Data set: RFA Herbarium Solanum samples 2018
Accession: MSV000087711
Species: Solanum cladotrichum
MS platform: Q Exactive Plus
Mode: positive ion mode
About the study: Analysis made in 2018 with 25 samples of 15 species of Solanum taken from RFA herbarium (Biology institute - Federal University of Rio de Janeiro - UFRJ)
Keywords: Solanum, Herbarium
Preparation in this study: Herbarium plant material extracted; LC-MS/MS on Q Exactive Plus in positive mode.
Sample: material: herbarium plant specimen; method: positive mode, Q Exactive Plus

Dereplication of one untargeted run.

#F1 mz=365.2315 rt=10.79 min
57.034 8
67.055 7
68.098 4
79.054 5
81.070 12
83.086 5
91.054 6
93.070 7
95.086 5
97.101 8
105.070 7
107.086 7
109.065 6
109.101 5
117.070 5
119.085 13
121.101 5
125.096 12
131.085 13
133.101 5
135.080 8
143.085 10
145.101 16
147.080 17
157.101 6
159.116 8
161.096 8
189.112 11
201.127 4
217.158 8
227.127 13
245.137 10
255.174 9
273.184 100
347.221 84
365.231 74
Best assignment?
Ion formula C21H33O5+; adduct and structure open.
Peaks:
57.034: C3H5O+
67.055: C5H7+
79.054: C6H7+
81.070: C6H9+
83.086: C6H11+
91.054: C7H7+
93.070: C7H9+
95.086: C7H11+
97.101: C7H13+
105.070: C8H9+
107.086: C8H11+
109.065: C7H9O+
109.101: C8H13+
117.070: C9H9+
119.085: C9H11+
121.101: C9H13+
125.096: C8H13O+
131.085: C10H11+
133.101: C10H13+
135.080: C9H11O+
143.085: C11H11+
145.101: C11H13+
147.080: C10H11O+
157.101: C12H13+
159.116: C12H15+
161.096: C11H13O+
189.112: C9H17O4+
201.127: C14H17O+
217.158: C15H21O+
227.127: C12H19O4+
245.137: C12H21O5+
255.174: C18H23O+
273.184: C18H25O2+
347.221: C21H31O4+
365.231: C21H33O5+ (precursor)

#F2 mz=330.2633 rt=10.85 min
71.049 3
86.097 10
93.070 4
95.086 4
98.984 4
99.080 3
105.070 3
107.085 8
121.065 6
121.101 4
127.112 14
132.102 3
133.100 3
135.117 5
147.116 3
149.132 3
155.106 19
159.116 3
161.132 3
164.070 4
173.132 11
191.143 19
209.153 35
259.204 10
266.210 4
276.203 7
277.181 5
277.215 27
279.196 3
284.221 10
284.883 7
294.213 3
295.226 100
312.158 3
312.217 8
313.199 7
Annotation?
Ion formula C18H36NO4+; adduct and structure open.
Peaks:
86.097: C5H12N+
95.086: C7H11+
107.085: C8H11+
121.065: C8H9O+
121.101: C9H13+
127.112: C8H15O+
135.117: C10H15+
155.106: C9H15O2+
173.132: C13H17+
277.215: C18H29O2+
284.221: C16H30NO3+
295.226: C18H31O3+

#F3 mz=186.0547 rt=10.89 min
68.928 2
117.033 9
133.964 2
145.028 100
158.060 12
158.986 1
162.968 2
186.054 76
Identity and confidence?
Ion formula C11H8NO2+; adduct and structure open.
Peaks:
117.033: C8H5O+
145.028: C9H5O2+
158.060: C10H8NO+
186.054: C11H8NO2+ (precursor)
